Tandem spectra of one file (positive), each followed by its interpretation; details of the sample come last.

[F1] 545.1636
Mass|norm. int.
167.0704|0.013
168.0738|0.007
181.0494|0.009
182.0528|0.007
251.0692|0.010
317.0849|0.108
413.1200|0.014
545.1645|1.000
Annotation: Ion C25H30NaO12+, likely [M+Na]+ of C25H30O12; structure open. Estimated probability 0.97. Eluted at 301 s.
Assigned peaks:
  167.0704 C9H11O3+
  181.0494 C9H9O4+
  251.0692 C14H12NaO3+
  317.0849 C11H18NaO9+
  413.1200 C20H22NaO8+
  545.1645 C25H30NaO12+ precursor

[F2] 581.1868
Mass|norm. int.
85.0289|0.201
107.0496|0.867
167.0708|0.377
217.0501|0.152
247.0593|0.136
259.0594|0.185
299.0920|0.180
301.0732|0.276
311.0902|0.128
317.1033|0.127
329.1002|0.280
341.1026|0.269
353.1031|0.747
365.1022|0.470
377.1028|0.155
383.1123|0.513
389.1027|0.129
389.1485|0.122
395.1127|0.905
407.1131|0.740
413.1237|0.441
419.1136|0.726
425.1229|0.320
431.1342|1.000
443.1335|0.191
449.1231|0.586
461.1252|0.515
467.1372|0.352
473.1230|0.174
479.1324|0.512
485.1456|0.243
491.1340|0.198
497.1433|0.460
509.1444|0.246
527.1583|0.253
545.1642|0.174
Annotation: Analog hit: 1-[2,4,6-Trihydroxy-3,5-bis(beta-D-glucopyranosyl)phenyl]-3-phenyl-1-propanone | O=C(CCc1ccccc1)c1c(O)c(C2OC(CO)C(O)C(O)C2O)c(O)c(C2OC(CO)C(O)C(O)C2O)c1O | [M+H-H2O]+ | delta +15.9949 | +O. (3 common, 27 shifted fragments) Ion formula C27H33O14+. Treat the relationship as a lead only. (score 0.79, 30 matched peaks). Eluted at 263 s.
Assigned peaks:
  107.0496 C7H7O+
  217.0501 C12H9O4+
  299.0920 C17H15O5+
  341.1026 C19H17O6+
  353.1031 C20H17O6+
  383.1123 C21H19O7+
  413.1237 C22H21O8+
  419.1136 C24H19O7+
  431.1342 C22H23O9+
  443.1335 C23H23O9+
  449.1231 C25H21O8+
  461.1252 C26H21O8+
  467.1372 C25H23O9+
  479.1324 C26H23O9+
  485.1456 C25H25O10+ (C2H8O4 lost)
  491.1340 C27H23O9+ (H10O5 lost)
  497.1433 C26H25O10+ (CH8O4 lost)
  509.1444 C27H25O10+ (H8O4 lost)

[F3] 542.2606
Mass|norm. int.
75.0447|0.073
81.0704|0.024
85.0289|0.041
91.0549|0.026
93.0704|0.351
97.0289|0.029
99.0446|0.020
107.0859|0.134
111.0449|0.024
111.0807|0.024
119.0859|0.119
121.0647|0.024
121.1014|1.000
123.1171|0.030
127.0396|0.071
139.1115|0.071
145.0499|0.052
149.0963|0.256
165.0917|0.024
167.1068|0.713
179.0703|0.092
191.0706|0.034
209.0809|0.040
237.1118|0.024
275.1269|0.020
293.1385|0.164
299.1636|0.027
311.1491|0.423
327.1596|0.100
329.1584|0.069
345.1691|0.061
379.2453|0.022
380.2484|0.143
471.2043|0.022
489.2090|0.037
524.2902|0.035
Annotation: Ion C26H40NO11+, likely [M+NH4]+ of C26H36O11; structure open. Estimated probability 0.96. Eluted at 325 s.
Assigned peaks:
  75.0447 C3H7O2+
  85.0289 C4H5O2+
  93.0704 C7H9+
  107.0859 C8H11+
  119.0859 C9H11+
  121.1014 C9H13+
  127.0396 C6H7O3+
  139.1115 C9H15O+
  145.0499 C6H9O4+
  149.0963 C10H13O+
  167.1068 C10H15O2+
  179.0703 C10H11O3+
  209.0809 C11H13O4+
  293.1385 C16H21O5+
  311.1491 C16H23O6+
  345.1691 C20H25O5+

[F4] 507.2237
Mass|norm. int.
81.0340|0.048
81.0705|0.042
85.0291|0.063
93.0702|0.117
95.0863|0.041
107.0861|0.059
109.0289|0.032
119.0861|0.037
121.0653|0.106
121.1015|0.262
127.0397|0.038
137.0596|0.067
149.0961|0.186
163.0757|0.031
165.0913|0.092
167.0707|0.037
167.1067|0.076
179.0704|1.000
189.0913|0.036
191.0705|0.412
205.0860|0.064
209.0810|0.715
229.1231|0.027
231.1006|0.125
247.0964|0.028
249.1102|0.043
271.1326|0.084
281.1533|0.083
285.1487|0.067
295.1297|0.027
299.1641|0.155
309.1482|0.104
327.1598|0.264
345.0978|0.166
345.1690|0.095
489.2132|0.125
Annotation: Composition C26H35O10+; not identified further. Estimated probability 0.99. Eluted at 325 s.
Assigned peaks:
  81.0340 C5H5O+
  81.0705 C6H9+
  85.0291 C4H5O2+
  93.0702 C7H9+
  95.0863 C7H11+
  107.0861 C8H11+
  121.0653 C8H9O+
  121.1015 C9H13+
  137.0596 C8H9O2+
  149.0961 C10H13O+
  165.0913 C10H13O2+
  167.1067 C10H15O2+
  179.0704 C10H11O3+
  191.0705 C11H11O3+
  205.0860 C12H13O3+
  209.0810 C11H13O4+
  271.1326 C17H19O3+
  281.1533 C19H21O2+
  285.1487 C18H21O3+
  299.1641 C19H23O3+
  309.1482 C20H21O3+
  327.1598 C20H23O4+
  345.0978 C18H17O7+
  345.1690 C20H25O5+
  489.2132 C26H33O9+ (H2O lost)

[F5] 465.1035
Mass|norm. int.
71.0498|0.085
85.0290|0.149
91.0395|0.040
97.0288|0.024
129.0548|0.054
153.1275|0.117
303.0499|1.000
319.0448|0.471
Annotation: Composition C21H21O12+; not identified further. Estimated probability 1.00. Eluted at 269 s.
Assigned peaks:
  71.0498 C4H7O+
  85.0290 C4H5O2+
  129.0548 C6H9O3+
  303.0499 C15H11O7+
  319.0448 C15H11O8+

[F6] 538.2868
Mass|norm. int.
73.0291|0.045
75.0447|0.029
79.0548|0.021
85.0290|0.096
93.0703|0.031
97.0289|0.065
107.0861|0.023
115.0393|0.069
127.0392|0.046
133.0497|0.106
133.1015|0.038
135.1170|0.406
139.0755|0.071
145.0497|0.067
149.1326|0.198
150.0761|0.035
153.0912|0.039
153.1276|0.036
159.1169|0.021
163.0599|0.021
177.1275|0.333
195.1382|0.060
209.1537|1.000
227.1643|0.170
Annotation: Ion C24H44NO12+, likely [M+NH4]+ of C24H40O12; structure open. Estimated probability 0.99. Eluted at 318 s.
Assigned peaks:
  73.0291 C3H5O2+
  85.0290 C4H5O2+
  97.0289 C5H5O2+
  115.0393 C5H7O3+
  127.0392 C6H7O3+
  133.0497 C5H9O4+
  135.1170 C10H15+
  139.0755 C8H11O2+
  145.0497 C6H9O4+
  149.1326 C11H17+
  177.1275 C12H17O+
  195.1382 C12H19O2+
  209.1537 C13H21O2+
  227.1643 C13H23O3+

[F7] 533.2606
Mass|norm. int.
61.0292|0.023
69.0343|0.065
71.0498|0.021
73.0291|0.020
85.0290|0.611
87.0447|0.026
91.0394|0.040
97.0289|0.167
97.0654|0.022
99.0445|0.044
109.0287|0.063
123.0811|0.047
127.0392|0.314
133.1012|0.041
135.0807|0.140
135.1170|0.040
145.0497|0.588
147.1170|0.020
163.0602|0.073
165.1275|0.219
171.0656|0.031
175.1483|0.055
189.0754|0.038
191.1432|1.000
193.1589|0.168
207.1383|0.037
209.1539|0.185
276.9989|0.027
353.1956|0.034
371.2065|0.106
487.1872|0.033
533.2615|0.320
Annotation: Composition C25H41O12+; not identified further. Estimated probability 0.98. Eluted at 321 s.
Assigned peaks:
  69.0343 C4H5O+
  85.0290 C4H5O2+
  91.0394 C3H7O3+
  97.0289 C5H5O2+
  99.0445 C5H7O2+
  109.0287 C6H5O2+
  123.0811 C8H11O+
  127.0392 C6H7O3+
  133.1012 C10H13+
  135.0807 C9H11O+
  135.1170 C10H15+
  145.0497 C6H9O4+
  163.0602 C6H11O5+
  165.1275 C11H17O+
  175.1483 C13H19+
  191.1432 C13H19O+
  193.1589 C13H21O+
  209.1539 C13H21O2+
  371.2065 C19H31O7+
  533.2615 C25H41O12+ precursor

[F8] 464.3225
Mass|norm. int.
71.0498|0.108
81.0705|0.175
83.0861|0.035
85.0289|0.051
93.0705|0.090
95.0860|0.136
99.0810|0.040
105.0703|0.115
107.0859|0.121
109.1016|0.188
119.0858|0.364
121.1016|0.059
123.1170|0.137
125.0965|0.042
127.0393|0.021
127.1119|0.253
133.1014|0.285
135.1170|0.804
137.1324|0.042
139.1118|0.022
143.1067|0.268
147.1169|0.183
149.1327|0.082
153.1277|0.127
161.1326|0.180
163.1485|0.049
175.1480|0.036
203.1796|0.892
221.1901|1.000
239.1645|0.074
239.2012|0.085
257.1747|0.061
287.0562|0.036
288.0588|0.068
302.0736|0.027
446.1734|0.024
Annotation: Ion C23H46NO8+, likely [M+NH4]+ of C23H42O8; structure open. Estimated probability 0.97. Eluted at 308 s.
Assigned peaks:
  71.0498 C4H7O+
  81.0705 C6H9+
  85.0289 C4H5O2+
  93.0705 C7H9+
  95.0860 C7H11+
  99.0810 C6H11O+
  105.0703 C8H9+
  107.0859 C8H11+
  109.1016 C8H13+
  119.0858 C9H11+
  121.1016 C9H13+
  123.1170 C9H15+
  125.0965 C8H13O+
  127.1119 C8H15O+
  133.1014 C10H13+
  135.1170 C10H15+
  137.1324 C10H17+
  143.1067 C8H15O2+
  147.1169 C11H15+
  149.1327 C11H17+
  153.1277 C10H17O+
  161.1326 C12H17+
  163.1485 C12H19+
  203.1796 C15H23+
  221.1901 C15H25O+
  239.1645 C14H23O3+
  239.2012 C15H27O2+
  257.1747 C14H25O4+

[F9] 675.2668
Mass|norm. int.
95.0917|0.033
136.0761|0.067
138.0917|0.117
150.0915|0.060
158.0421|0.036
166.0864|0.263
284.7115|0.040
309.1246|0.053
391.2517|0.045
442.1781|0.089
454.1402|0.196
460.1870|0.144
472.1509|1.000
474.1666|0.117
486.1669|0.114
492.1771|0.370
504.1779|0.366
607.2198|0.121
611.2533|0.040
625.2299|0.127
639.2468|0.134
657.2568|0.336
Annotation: Ion C35H39N4O10+, likely [M+H]+ of C35H38N4O10; structure open. Estimated probability 0.99. Eluted at 337 s.
Assigned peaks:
  136.0761 C8H10NO+
  138.0917 C8H12NO+
  150.0915 C9H12NO+
  166.0864 C9H12NO2+
  309.1246 C18H17N2O3+
  442.1781 C26H24N3O4+
  454.1402 C26H20N3O5+
  460.1870 C26H26N3O5+
  472.1509 C26H22N3O6+
  474.1666 C26H24N3O6+
  486.1669 C27H24N3O6+
  492.1771 C26H26N3O7+
  504.1779 C27H26N3O7+
  607.2198 C34H31N4O7+ (CH8O3 lost)
  611.2533 C34H35N4O7+ (CH2O2 + H2O lost)
  625.2299 C34H33N4O8+ (CH6O2 lost)
  639.2468 C35H35N4O8+ (2 H2O lost)
  657.2568 C35H37N4O9+ (H2O lost)

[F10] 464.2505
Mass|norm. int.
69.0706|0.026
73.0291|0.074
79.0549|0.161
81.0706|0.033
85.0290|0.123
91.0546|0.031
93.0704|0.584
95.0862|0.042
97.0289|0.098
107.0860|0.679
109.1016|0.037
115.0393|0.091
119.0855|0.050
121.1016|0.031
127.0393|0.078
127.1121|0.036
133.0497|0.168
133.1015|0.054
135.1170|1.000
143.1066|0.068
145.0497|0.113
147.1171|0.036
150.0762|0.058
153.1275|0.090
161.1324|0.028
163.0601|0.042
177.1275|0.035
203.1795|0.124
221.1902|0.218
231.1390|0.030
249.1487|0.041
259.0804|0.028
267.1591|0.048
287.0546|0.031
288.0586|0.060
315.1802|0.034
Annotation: [M+NH4]+ of C21H34O10; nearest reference CC1(C)C2CC=C(COC3OC(COC4OCC(O)(CO)C4O)C(O)C(O)C3O)C1C2, or a close isomer. Ambiguous: [(1S,5R)-6,6-Dimethylbicyclo[3.1.1]hept-2-en-2-yl]methyl 6-O-alpha-L-arabinopyranosyl-beta-D-glucopyranoside (CC1(C)C2CC=C(COC3OC(COC4OCC(O)C(O)C4O)C(O)C(O)C3O)C1C2) fits too. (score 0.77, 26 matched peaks). Eluted at 310 s.
Assigned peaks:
  73.0291 C3H5O2+
  79.0549 C6H7+
  85.0290 C4H5O2+
  91.0546 C7H7+
  93.0704 C7H9+
  95.0862 C7H11+
  97.0289 C5H5O2+
  107.0860 C8H11+
  115.0393 C5H7O3+
  119.0855 C9H11+
  127.0393 C6H7O3+
  133.0497 C5H9O4+
  135.1170 C10H15+
  145.0497 C6H9O4+
  147.1171 C11H15+
  150.0762 C5H12NO4+
  153.1275 C10H17O+
  161.1324 C12H17+
  163.0601 C6H11O5+
  177.1275 C12H17O+
  267.1591 C15H23O4+

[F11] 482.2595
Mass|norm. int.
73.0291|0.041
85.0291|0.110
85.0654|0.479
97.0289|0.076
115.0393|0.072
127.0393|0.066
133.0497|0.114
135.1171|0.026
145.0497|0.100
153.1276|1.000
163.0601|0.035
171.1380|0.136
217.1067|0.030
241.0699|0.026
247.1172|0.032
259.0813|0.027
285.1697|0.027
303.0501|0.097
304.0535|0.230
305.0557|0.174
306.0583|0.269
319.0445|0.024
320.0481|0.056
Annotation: Ion C21H40NO11+, likely [M+NH4]+ of C21H36O11; structure open. Estimated probability 0.99. Eluted at 276 s.
Assigned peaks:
  73.0291 C3H5O2+
  85.0291 C4H5O2+
  85.0654 C5H9O+
  97.0289 C5H5O2+
  115.0393 C5H7O3+
  127.0393 C6H7O3+
  133.0497 C5H9O4+
  145.0497 C6H9O4+
  153.1276 C10H17O+
  171.1380 C10H19O2+

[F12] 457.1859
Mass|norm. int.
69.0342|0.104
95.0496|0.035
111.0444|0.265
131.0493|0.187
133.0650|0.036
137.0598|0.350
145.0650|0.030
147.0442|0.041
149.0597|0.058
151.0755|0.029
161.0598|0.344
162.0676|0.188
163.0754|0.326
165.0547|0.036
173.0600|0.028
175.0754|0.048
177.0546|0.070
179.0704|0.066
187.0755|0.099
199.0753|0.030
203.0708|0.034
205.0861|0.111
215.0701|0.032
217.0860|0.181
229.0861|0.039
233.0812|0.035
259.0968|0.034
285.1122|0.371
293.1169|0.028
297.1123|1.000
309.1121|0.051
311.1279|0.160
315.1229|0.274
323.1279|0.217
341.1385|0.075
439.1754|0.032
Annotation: Composition C25H29O8+; not identified further. Estimated probability 0.93. Eluted at 269 s.
Assigned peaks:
  69.0342 C4H5O+
  111.0444 C6H7O2+
  131.0493 C9H7O+
  137.0598 C8H9O2+
  147.0442 C9H7O2+
  149.0597 C9H9O2+
  161.0598 C10H9O2+
  162.0676 C10H10O2+•
  163.0754 C10H11O2+
  175.0754 C11H11O2+
  177.0546 C10H9O3+
  179.0704 C10H11O3+
  187.0755 C12H11O2+
  205.0861 C12H13O3+
  217.0860 C13H13O3+
  285.1122 C17H17O4+
  297.1123 C18H17O4+
  309.1121 C19H17O4+
  311.1279 C19H19O4+
  315.1229 C18H19O5+
  323.1279 C20H19O4+
  341.1385 C20H21O5+

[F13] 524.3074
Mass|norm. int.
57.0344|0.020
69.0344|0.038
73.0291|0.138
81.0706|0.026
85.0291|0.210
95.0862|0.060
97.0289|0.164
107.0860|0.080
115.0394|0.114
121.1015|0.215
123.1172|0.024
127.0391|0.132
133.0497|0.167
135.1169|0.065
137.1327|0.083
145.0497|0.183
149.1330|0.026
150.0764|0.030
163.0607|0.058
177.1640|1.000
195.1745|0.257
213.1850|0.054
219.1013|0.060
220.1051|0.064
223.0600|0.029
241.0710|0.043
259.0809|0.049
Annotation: Ion C24H46NO11+, likely [M+NH4]+ of C24H42O11; structure open. Class: Prenol lipids. Estimated probability 0.97. Eluted at 260 s.
Assigned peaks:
  73.0291 C3H5O2+
  85.0291 C4H5O2+
  95.0862 C7H11+
  97.0289 C5H5O2+
  107.0860 C8H11+
  115.0394 C5H7O3+
  121.1015 C9H13+
  127.0391 C6H7O3+
  133.0497 C5H9O4+
  135.1169 C10H15+
  137.1327 C10H17+
  145.0497 C6H9O4+
  163.0607 C6H11O5+
  177.1640 C13H21+
  195.1745 C13H23O+
  213.1850 C13H25O2+
  219.1013 C13H15O3+
  241.0710 C11H13O6+
  259.0809 C11H15O7+

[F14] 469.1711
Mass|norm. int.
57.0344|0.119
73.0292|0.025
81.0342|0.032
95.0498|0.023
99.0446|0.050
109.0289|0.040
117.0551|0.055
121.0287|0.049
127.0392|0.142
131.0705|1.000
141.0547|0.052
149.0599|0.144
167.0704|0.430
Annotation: Best ion formula, uncertain: C22H29O11+. Estimated probability 0.51. Eluted at 287 s.
Assigned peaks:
  57.0344 C3H5O+
  99.0446 C5H7O2+
  109.0289 C6H5O2+
  117.0551 C5H9O3+
  121.0287 C7H5O2+
  127.0392 C6H7O3+
  131.0705 C6H11O3+
  141.0547 C7H9O3+
  149.0599 C9H9O2+
  167.0704 C9H11O3+

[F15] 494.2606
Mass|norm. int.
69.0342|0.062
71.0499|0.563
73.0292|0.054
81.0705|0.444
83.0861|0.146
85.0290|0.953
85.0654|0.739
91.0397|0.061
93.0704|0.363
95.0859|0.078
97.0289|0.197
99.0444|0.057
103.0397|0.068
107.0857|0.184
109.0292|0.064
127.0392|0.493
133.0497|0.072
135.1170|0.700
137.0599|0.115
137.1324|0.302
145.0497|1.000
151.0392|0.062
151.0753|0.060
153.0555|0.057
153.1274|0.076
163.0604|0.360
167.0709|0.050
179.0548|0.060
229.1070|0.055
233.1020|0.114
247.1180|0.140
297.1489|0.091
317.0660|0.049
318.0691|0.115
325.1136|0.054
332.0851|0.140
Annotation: Ion C22H40NO11+, likely [M+NH4]+ of C22H36O11; structure open. Estimated probability 0.99. Eluted at 301 s.
Assigned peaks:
  69.0342 C4H5O+
  71.0499 C4H7O+
  73.0292 C3H5O2+
  81.0705 C6H9+
  83.0861 C6H11+
  85.0290 C4H5O2+
  85.0654 C5H9O+
  91.0397 C3H7O3+
  93.0704 C7H9+
  95.0859 C7H11+
  97.0289 C5H5O2+
  99.0444 C5H7O2+
  103.0397 C4H7O3+
  107.0857 C8H11+
  109.0292 C6H5O2+
  127.0392 C6H7O3+
  133.0497 C5H9O4+
  135.1170 C10H15+
  137.0599 C8H9O2+
  137.1324 C10H17+
  145.0497 C6H9O4+
  151.0392 C8H7O3+
  151.0753 C9H11O2+
  153.0555 C8H9O3+
  153.1274 C10H17O+
  163.0604 C6H11O5+
  167.0709 C9H11O3+
  179.0548 C6H11O6+
  229.1070 C11H17O5+
  233.1020 C10H17O6+
  247.1180 C11H19O6+
  325.1136 C12H21O10+

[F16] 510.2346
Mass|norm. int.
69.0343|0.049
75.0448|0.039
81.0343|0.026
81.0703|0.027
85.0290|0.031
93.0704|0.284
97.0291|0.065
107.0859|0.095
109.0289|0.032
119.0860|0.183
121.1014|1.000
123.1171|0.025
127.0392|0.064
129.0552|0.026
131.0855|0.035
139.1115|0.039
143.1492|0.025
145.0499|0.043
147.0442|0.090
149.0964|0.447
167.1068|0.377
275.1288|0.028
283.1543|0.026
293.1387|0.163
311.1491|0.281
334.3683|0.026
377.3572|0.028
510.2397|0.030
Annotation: Ion C25H36NO10+, likely [M+NH4]+ of C25H32O10; structure open. Estimated probability 0.98. Eluted at 336 s.
Assigned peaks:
  69.0343 C4H5O+
  93.0704 C7H9+
  97.0291 C5H5O2+
  107.0859 C8H11+
  119.0860 C9H11+
  121.1014 C9H13+
  127.0392 C6H7O3+
  145.0499 C6H9O4+
  147.0442 C9H7O2+
  149.0964 C10H13O+
  167.1068 C10H15O2+
  293.1387 C16H21O5+
  311.1491 C16H23O6+
  510.2397 C25H36NO10+ precursor

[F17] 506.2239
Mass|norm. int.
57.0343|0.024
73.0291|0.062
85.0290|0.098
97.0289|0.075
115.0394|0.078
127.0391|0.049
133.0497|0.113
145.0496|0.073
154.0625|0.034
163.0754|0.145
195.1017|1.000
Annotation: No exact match. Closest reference: Gaultherin, COC(=O)c1ccccc1OC1OC(COC2OCC(O)C(O)C2O)C(O)C(O)C1O ([M+NH4]+ 464.1763), shifted by +42.0470 (+C3H6). 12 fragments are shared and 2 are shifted. So [M+NH4]+ of C22H32O12. The scaffold is a hypothesis. Eluted at 285 s.
Assigned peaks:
  57.0343 C3H5O+
  73.0291 C3H5O2+
  85.0290 C4H5O2+
  97.0289 C5H5O2+
  115.0394 C5H7O3+
  127.0391 C6H7O3+
  133.0497 C5H9O4+
  145.0496 C6H9O4+
  163.0754 C10H11O2+
  195.1017 C11H15O3+

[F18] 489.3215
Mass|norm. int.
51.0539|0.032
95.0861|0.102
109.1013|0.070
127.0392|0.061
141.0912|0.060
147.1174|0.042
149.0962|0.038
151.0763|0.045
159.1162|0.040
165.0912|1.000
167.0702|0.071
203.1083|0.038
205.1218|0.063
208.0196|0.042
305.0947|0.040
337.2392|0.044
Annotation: Composition C29H45O6+; not identified further. Class: Prenol lipids. Estimated probability 0.99. Eluted at 333 s.
Assigned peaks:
  95.0861 C7H11+
  109.1013 C8H13+
  127.0392 C6H7O3+
  141.0912 C8H13O2+
  147.1174 C11H15+
  151.0763 C9H11O2+
  165.0912 C10H13O2+
  167.0702 C9H11O3+
  205.1218 C13H17O2+
  337.2392 C20H33O4+

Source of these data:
Species: Betula populifolia
Mass spectrometer: Orbitrap Fusion
Study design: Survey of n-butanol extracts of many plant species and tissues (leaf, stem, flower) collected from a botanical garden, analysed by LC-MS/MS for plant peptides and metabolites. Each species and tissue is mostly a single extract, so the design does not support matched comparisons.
Setting: botanical garden, adult live plants
Material: leaf
Title: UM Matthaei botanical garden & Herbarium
